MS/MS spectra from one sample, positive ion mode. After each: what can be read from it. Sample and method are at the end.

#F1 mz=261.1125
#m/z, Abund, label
205.0495, 100, C11H9O4+ (C4H8 lost)
261.1119, 77, C15H17O4+ (precursor)
219.0652, 61, C12H11O4+ (C3H6 lost)
176.0472, 3, 
Identity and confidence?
Ion C15H17O4+, likely [M+H]+ of C15H16O4; structure open. Likely class: Coumarins and derivatives. Confidence 0.97. Eluted at 457 s.

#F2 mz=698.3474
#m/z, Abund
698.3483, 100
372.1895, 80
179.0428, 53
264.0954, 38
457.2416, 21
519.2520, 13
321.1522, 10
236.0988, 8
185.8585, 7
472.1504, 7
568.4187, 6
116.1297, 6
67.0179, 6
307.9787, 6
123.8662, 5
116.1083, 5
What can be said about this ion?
No annotation. Eluted at 588 s.

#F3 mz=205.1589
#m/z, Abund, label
121.0647, 100, C8H9O+ (C6H12 lost)
107.0491, 99, C7H7O+ (C7H14 lost)
135.0803, 10, C9H11O+ (C5H10 lost)
69.0702, 5, C5H9+ (C9H12O lost)
113.9636, 4, 
205.1588, 3, C14H21O+ (precursor)
93.0698, 3, 
Best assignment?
Ion formula C14H21O+; adduct and structure open. Confidence 0.97. Eluted at 453 s.

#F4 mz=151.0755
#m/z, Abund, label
121.0647, 100, C8H9O+ (CH2O lost)
151.0753, 59, C9H11O2+ (precursor)
133.0647, 49, C9H9O+ (H2O lost)
105.0699, 33, C8H9+ (CH2O2 lost)
93.0699, 20, C7H9+ (C2H2O2 lost)
95.0855, 14, C7H11+ (C2O2 lost)
103.0542, 11, C8H7+ (CH4O2 lost)
123.0803, 8, C8H11O+ (CO lost)
91.0542, 8, C7H7+ (C2H4O2 lost)
95.0491, 6, C6H7O+ (C3H4O lost)
79.0544, 6, C6H7+ (C3H4O2 lost)
67.0545, 4, 
Identity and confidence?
Ion formula C9H11O2+; adduct and structure open. Confidence 1.00. Eluted at 453 s.

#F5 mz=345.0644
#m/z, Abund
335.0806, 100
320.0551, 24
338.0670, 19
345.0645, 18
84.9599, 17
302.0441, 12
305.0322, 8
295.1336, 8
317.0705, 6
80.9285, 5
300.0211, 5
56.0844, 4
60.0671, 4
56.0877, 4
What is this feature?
Unknown. Eluted at 463 s.

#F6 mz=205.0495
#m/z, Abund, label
205.0494, 100, C11H9O4+ (precursor)
162.0311, 17, C9H6O3+•
177.0546, 13, C10H9O3+ (CO lost)
190.0260, 6, C10H6O4+•
161.0596, 5, C10H9O2+ (CO2 lost)
146.0358, 3, C9H6O2+•
113.9634, 2, 
84.9596, 1, 
121.0645, 1, C8H9O+ (C3O3 lost)
118.0412, 1, 
131.9738, 1, 
106.0410, 1, 
134.0364, 1, 
78.0466, 1, 
107.0490, 1, C7H7O+ (C4H2O3 lost)
149.0600, 1, 
Which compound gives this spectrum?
Ion formula C11H9O4+; adduct and structure open. May be an in-source fragment. Confidence 1.00. Possibly an in-source product of F1. Eluted at 461 s.

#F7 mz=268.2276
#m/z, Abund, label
149.1325, 100, C11H17+ (C5H13NO2 lost)
93.0698, 48, C7H9+ (C9H21NO2 lost)
268.2273, 44, C16H30NO2+ (precursor)
74.0967, 43, C4H12N+ (C12H18O2 lost)
107.0855, 35, C8H11+ (C8H19NO2 lost)
67.0545, 34, C5H7+
111.0440, 30, C6H7O2+ (C10H23N lost)
113.0960, 29, C7H13O+ (C9H17NO lost)
85.1013, 29, C6H13+ (C10H17NO2 lost)
57.0704, 28, C4H9+
81.0699, 28, C6H9+ (C10H21NO2 lost)
79.0543, 26, C6H7+ (C10H23NO2 lost)
83.0492, 19, C5H7O+ (C11H23NO lost)
95.0854, 18, C7H11+ (C9H19NO2 lost)
156.1380, 15, C9H18NO+ (C7H12O lost)
121.1012, 14, C9H13+ (C7H17NO2 lost)
69.0701, 11, C5H9+ (C11H21NO2 lost)
83.0856, 9, C6H11+ (C10H19NO2 lost)
177.1268, 7, 
136.0621, 6, 
167.1437, 6, C11H19O+ (C5H11NO lost)
55.0547, 5, C4H7+
Annotation?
Ion formula C16H30NO2+; adduct and structure open. Confidence 0.95. Eluted at 526 s.

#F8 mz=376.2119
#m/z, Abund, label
123.0440, 100, C7H7O2+
107.0491, 73, C7H7O+
299.1638, 31, C19H23O3+ (C2H7NO2 lost)
189.1273, 26, C13H17O+ (C8H13NO4 lost)
147.0800, 7, C10H11O+
187.1112, 7, C13H15O+ (C8H15NO4 lost)
163.0750, 7, C10H11O2+
133.0647, 6, C9H9O+
205.1225, 5, C13H17O2+ (C8H13NO3 lost)
149.0595, 3, 
Annotation?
Ion C21H30NO5+, likely [M+NH4]+ of C21H26O5; structure open. Confidence 0.99. Eluted at 477 s.
Possible structures for C21H26O5 [M+NH4]+ (probability): 0.47 CC(=O)OC(CCCCc1ccc(O)cc1)CCc1ccc(O)c(O)c1; 0.10 CC(=O)OC(CCCCc1ccc(O)c(O)c1)CCc1ccc(O)cc1; 0.43 none of these

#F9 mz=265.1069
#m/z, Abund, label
247.0964, 100, C14H15O4+ (H2O lost)
197.0442, 49, C9H9O5+ (C5H8 lost)
179.0337, 33, C9H7O4+ (C5H10O lost)
219.1014, 30, C13H15O3+ (CH2O2 lost)
205.0856, 13, C12H13O3+ (C2H4O2 lost)
265.1064, 12, C14H17O5+ (precursor)
95.0492, 10, C6H7O+ (C8H10O4 lost)
191.1066, 10, C12H15O2+ (C2H2O3 lost)
151.0387, 9, C8H7O3+ (C6H10O2 lost)
173.0959, 8, C12H13O+ (C2H4O4 lost)
181.0491, 7, C9H9O4+ (C5H8O lost)
177.0907, 6, C11H13O2+ (C3H4O3 lost)
219.0656, 6, C12H11O4+ (C2H6O lost)
137.0232, 6, C7H5O3+ (C7H12O2 lost)
137.0593, 6, C8H9O2+ (C6H8O3 lost)
169.0493, 6, C8H9O4+ (C6H8O lost)
201.0905, 5, C13H13O2+ (CH2O2 + H2O lost)
215.0547, 4, 
193.0493, 4, 
135.0805, 4, 
191.0703, 4, 
163.0751, 4, 
What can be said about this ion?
Ion formula C14H17O5+; adduct and structure open. Confidence 1.00. Eluted at 440 s.

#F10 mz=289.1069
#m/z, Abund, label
289.1069, 100, C16H17O5+ (precursor)
259.0600, 15, C14H11O5+ (C2H6 lost)
257.0807, 12, C15H13O4+ (CH4O lost)
243.0651, 7, C14H11O4+ (C2H6O lost)
274.0834, 7, C15H14O5+•
242.0573, 3, C14H10O4+•
231.0650, 3, C13H11O4+ (C3H6O lost)
259.0958, 2, C15H15O4+ (CH2O lost)
90.9766, 2, 
241.0491, 1, C14H9O4+ (C2H8O lost)
273.0752, 1, C15H13O5+ (CH4 lost)
271.0962, 1, C16H15O4+ (H2O lost)
228.0776, 1, 
197.0597, 1, C13H9O2+ (C3H8O3 lost)
229.0495, 1, 
256.0737, 1, 
213.0555, 1, 
Identity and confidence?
Putatively 5,10-dimethoxy-2,2-dimethylpyrano[3,2-g]chromen-8-one (C16H16O5, [M+H]+): COc1c2c(c(OC)c3oc(=O)ccc13)OC(C)(C)C=C2. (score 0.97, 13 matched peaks). Eluted at 477 s.

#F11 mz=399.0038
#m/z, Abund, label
339.9899, 100, C15H10Cl2O5+•
366.9769, 25, C16H9Cl2O6+ (CH4O lost)
355.0131, 21, C16H13Cl2O5+ (CO2 lost)
324.9668, 8, C14H7Cl2O5+ (C3H6O2 lost)
320.0445, 5, 
Which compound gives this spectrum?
Ion C17H13Cl2O7+, likely [M+H]+ of C17H12Cl2O7; structure open. Likely class: Benzofurans. Confidence 0.95. Eluted at 494 s.
Possible structures for C17H12Cl2O7 [M+H]+ (probability): 0.27 Geodin, COC(=O)C1=CC(=O)C=C(OC)C12Oc1c(Cl)c(C)c(Cl)c(O)c1C2=O; 0.04 COC(=O)C1=CC(=O)C=C(C)C12Oc1c(Cl)c(OC)c(Cl)c(O)c1C2=O (in silico); 0.69 none of these

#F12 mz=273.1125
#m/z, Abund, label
163.0753, 100, C10H11O2+ (C6H6O2 lost)
135.0803, 61, C9H11O+ (C7H6O3 lost)
165.0545, 28, C9H9O3+ (C7H8O lost)
137.0596, 19, C8H9O2+ (C8H8O2 lost)
227.1066, 7, C15H15O2+ (CH2O2 lost)
119.0491, 6, C8H7O+ (C8H10O3 lost)
273.1120, 6, C16H17O4+ (precursor)
105.0698, 4, 
255.1014, 3, C16H15O3+ (H2O lost)
What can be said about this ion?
C16H16O4, seen as [M+H]+. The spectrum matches Angolensin (r), COc1ccc(C(C)C(=O)c2ccc(O)cc2O)cc1 (MSI level 2). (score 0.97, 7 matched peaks). Eluted at 507 s.

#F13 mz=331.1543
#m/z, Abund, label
331.1538, 100, C19H23O5+ (precursor)
203.0336, 34, C11H7O4+ (C8H16O lost)
275.0913, 19, C15H15O5+ (C4H8 lost)
217.0496, 16, C12H9O4+ (C7H14O lost)
289.1065, 14, C16H17O5+ (C3H6 lost)
257.0801, 11, C15H13O4+ (C4H10O lost)
271.0953, 7, C16H15O4+ (C3H8O lost)
229.0861, 6, C14H13O3+ (C5H10O2 lost)
215.0703, 6, C13H11O3+ (C6H12O2 lost)
243.1008, 2, C15H15O3+ (C4H8O2 lost)
219.0271, 2, 
323.7025, 2, 
259.0964, 2, C15H15O4+ (C4H8O lost)
161.8954, 2, 
287.0919, 2, C16H15O5+ (C3H8 lost)
64.9777, 2, 
155.0199, 2, 
What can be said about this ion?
Ion C19H23O5+, likely [M+H]+ of C19H22O5; structure open. Likely class: Coumarins and derivatives. Confidence 1.00. Eluted at 443 s.

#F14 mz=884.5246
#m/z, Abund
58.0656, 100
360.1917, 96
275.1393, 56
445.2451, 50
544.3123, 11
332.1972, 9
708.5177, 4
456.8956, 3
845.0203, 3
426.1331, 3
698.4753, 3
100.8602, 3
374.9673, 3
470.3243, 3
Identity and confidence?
Not annotated. Eluted at 587 s.

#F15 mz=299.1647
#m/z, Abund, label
227.1067, 100, C15H15O2+ (C4H8O lost)
105.0699, 61, C8H9+ (C11H14O3 lost)
91.0542, 46, C7H7+
281.1534, 38, C19H21O2+ (H2O lost)
299.1641, 32, C19H23O3+ (precursor)
203.1062, 7, C13H15O2+ (C6H8O lost)
189.0908, 5, C12H13O2+ (C7H10O lost)
181.0996, 5, 
149.0595, 4, C9H9O2+ (C10H14O lost)
161.0603, 3, 
Annotation?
Ion formula C19H23O3+; adduct and structure open. Confidence 1.00. Eluted at 512 s.

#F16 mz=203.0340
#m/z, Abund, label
203.0337, 100, C11H7O4+ (precursor)
147.0440, 17, C9H7O2+ (C2O2 lost)
175.0389, 12, C10H7O3+ (CO lost)
131.0490, 5, C9H7O+ (C2O3 lost)
159.0440, 3, C10H7O2+ (CO2 lost)
112.1120, 1, 
129.1390, 1, 
What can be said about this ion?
Ion C11H7O4+, likely [M+H]+ of C11H6O4; structure open. Confidence 0.99. Eluted at 555 s.
Possible structures for C11H6O4 [M+H]+ (probability): 0.10 Bergaptol, O=c1ccc2c(O)c3ccoc3cc2o1; 0.09 Isobergaptol, O=c1ccc2c(O)cc3occc3c2o1; 0.07 O=c1ccc2cc3c(cc2o1)OC1OC31; 0.03 Heratomol, O=c1ccc2cc(O)c3occc3c2o1; 0.71 none of these

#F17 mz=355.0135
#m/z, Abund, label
339.9900, 100, C15H10Cl2O5+•
355.0135, 65, C16H13Cl2O5+ (precursor)
320.0445, 16, C16H13ClO5+•
324.9667, 4, C14H7Cl2O5+ (C2H6 lost)
Identity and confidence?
Ion formula C16H13Cl2O5+; adduct and structure open. May be an in-source fragment. Confidence 0.99. Eluted at 497 s.

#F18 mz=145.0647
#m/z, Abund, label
117.0698, 100, C9H9+ (CO lost)
122.0191, 96, 
145.0647, 75, C10H9O+ (precursor)
115.0541, 72, C9H7+ (CH2O lost)
91.0542, 21, C7H7+ (C3H2O lost)
121.9661, 11, 
97.0076, 9, 
104.0084, 3, 
Annotation?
Ion formula C10H9O+; adduct and structure open. Confidence 1.00. Eluted at 440 s.

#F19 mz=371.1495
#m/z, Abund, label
297.0757, 100, C17H13O5+ (C4H10O lost)
179.0337, 98, C9H7O4+ (C12H16O2 lost)
153.0182, 77, C7H5O4+
69.0702, 55, 
177.0546, 29, C10H9O3+ (C11H14O3 lost)
282.0519, 17, C16H10O5+•
171.0283, 16, C7H7O5+
189.0545, 13, C11H9O3+ (C10H14O3 lost)
371.1490, 12, C21H23O6+ (precursor)
303.0860, 11, C16H15O6+ (C5H8 lost)
161.0596, 11, C10H9O2+
245.1172, 9, C15H17O3+ (C6H6O3 lost)
195.0805, 8, C14H11O+ (C7H12O5 lost)
213.0554, 8, C13H9O3+ (C8H14O3 lost)
315.0859, 8, C17H15O6+ (C4H8 lost)
227.1068, 8, C15H15O2+ (C6H8O4 lost)
163.0756, 7, C10H11O2+
269.0806, 6, C16H13O4+ (C5H10O2 lost)
137.0596, 6, C8H9O2+
167.0849, 6, C13H11+
297.0419, 6, 
111.0077, 5, 
What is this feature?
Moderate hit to 5,7-dihydroxy-2-[4-hydroxy-3-methoxy-5-(3-methylbut-2-enyl)phenyl]-2,3-dihydrochromen-4-one, COc1cc(C2CC(=O)c3c(O)cc(O)cc3O2)cc(CC=C(C)C)c1O; C21H22O6 as [M+H]+. The formula is firmer than the structure. Eluted at 586 s.

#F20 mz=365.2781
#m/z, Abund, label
365.2773, 100, C19H38N2NaO3+ (precursor)
307.2717, 64, C17H36N2NaO+ (C2H2O2 lost)
126.0526, 59, C4H9NNaO2+
262.2144, 54, C15H29NNaO+ (C4H9NO2 lost)
240.2324, 36, C15H30NO+ (C4H8NNaO2 lost)
178.0844, 3, C8H13NNaO2+ (C11H25NO lost)
280.8762, 3, 
78.9483, 3, 
70.8934, 3, 
223.0349, 3, 
59.9336, 3, 
What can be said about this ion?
[M+Na]+ of C19H38N2O3: Lauramidopropyl betaine, CCCCCCCCCCCC(=O)NCCC[N+](C)(C)CC(=O)[O-], or an isomer much like it. Likely class: Carboxylic acids and derivatives. Confidence 0.94. Eluted at 448 s.
Possible structures for C19H38N2O3 [M+Na]+ (probability): 0.94 Lauramidopropyl betaine, CCCCCCCCCCCC(=O)NCCC[N+](C)(C)CC(=O)[O-]; 0.06 none of these

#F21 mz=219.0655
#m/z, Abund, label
219.0652, 100, C12H11O4+ (precursor)
176.0465, 41, C10H8O3+•
172.9521, 13, 
204.0408, 10, C11H8O4+•
159.0433, 6, C10H7O2+ (C2H4O2 lost)
73.1008, 5, 
115.0545, 5, C9H7+ (C3H4O4 lost)
126.0423, 4, 
139.0597, 4, 
67.0084, 4, 
106.1003, 4, 
Annotation?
Ion formula C12H11O4+; adduct and structure open. Confidence 0.97. Eluted at 459 s.
Possible structures for C12H10O4 [M+H]+ (probability): 0.11 5,6-dimethoxyfuro[2,3-b][1]benzofuran, COc1ccc2c(oc3occc32)c1OC; 0.08 7-hydroxy-5-methoxy-6-methylnaphthalene-1,4-dione, COc1c(C)c(O)cc2c1C(=O)C=CC2=O; 0.08 6,8-dimethoxyfuro[2,3-b][1]benzofuran, COc1cc(OC)c2c(c1)oc1occc12; 0.07 8-ethyl-[1,3]dioxolo[4,5-h]chromen-6-one, CCc1cc(=O)c2ccc3c(c2o1)OCO3; 0.66 none of these

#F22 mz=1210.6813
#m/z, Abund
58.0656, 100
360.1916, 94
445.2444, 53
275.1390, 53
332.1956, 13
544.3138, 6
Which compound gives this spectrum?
Not annotated. Eluted at 588 s.

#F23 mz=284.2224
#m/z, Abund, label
98.0237, 100, C4H4NO2+ (C12H26O lost)
57.0704, 95, C4H9+
284.2217, 86, C16H30NO3+ (precursor)
167.1431, 42, C11H19O+ (C5H11NO2 lost)
74.0968, 34, C4H12N+
100.0393, 22, C4H6NO2+ (C12H24O lost)
154.0858, 21, C8H12NO2+ (C8H18O lost)
147.1168, 19, C11H15+ (C5H15NO3 lost)
55.0547, 15, C4H7+
127.1115, 14, C8H15O+ (C8H15NO2 lost)
170.1173, 13, C9H16NO2+ (C7H14O lost)
95.0856, 11, C7H11+ (C9H19NO3 lost)
93.0699, 11, C7H9+ (C9H21NO3 lost)
140.1069, 10, C8H14NO+ (C8H16O2 lost)
72.0810, 10, C4H10N+
81.0700, 10, C6H9+
83.0492, 10, C5H7O+
69.0701, 9, C5H9+
67.0545, 9, C5H7+
158.1180, 9, C8H16NO2+ (C8H14O lost)
128.1070, 8, C7H14NO+ (C9H16O2 lost)
72.0446, 8, C3H6NO+
Identity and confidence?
Ion formula C16H30NO3+; adduct and structure open. Confidence 0.94. Eluted at 565 s.

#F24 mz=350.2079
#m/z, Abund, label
171.1128, 100, C8H15N2O2+ (C10H13NO2 lost)
152.1070, 61, C9H14NO+ (C9H14N2O3 lost)
58.0656, 51, C3H8N+
86.0601, 48, C4H8NO+
199.1078, 32, C9H15N2O3+ (C9H13NO lost)
237.1600, 20, C13H21N2O2+ (C5H7NO2 lost)
117.0696, 17, C9H9+
332.1970, 13, C18H26N3O3+ (H2O lost)
91.0543, 8, C7H7+
350.2061, 8, C18H28N3O4+ (precursor)
219.1487, 7, C13H19N2O+ (C5H9NO3 lost)
217.1179, 6, C9H17N2O4+ (C9H11N lost)
68.0497, 5, C4H6N+
134.0961, 4, 
233.2314, 3, 
212.8644, 3, 
Annotation?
Ion C18H28N3O4+, likely [M+H]+ of C18H27N3O4; structure open. Confidence 1.00. Eluted at 582 s.

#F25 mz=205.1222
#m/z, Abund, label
187.1116, 100, C13H15O+ (H2O lost)
205.1223, 44, C13H17O2+ (precursor)
123.0440, 24, C7H7O2+ (C6H10 lost)
159.1167, 13, C12H15+ (CH2O2 lost)
163.0753, 10, C10H11O2+ (C3H6 lost)
145.0647, 10, C10H9O+ (C3H8O lost)
149.0598, 9, C9H9O2+ (C4H8 lost)
159.0804, 4, 
113.9635, 4, 
Best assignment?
Ion C13H17O2+, likely [M+H]+ of C13H16O2; structure open. Confidence 0.78. Eluted at 475 s.

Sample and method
Acquired on: Q Exactive
Preparation in this study: Natural product library plates analysed by LC-MS/MS, Q Exactive, positive ionisation mode.
Material: natural product library plate
Method: Q Exactive, positive mode
Data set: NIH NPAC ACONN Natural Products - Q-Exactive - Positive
Tags: Natural Products
Repository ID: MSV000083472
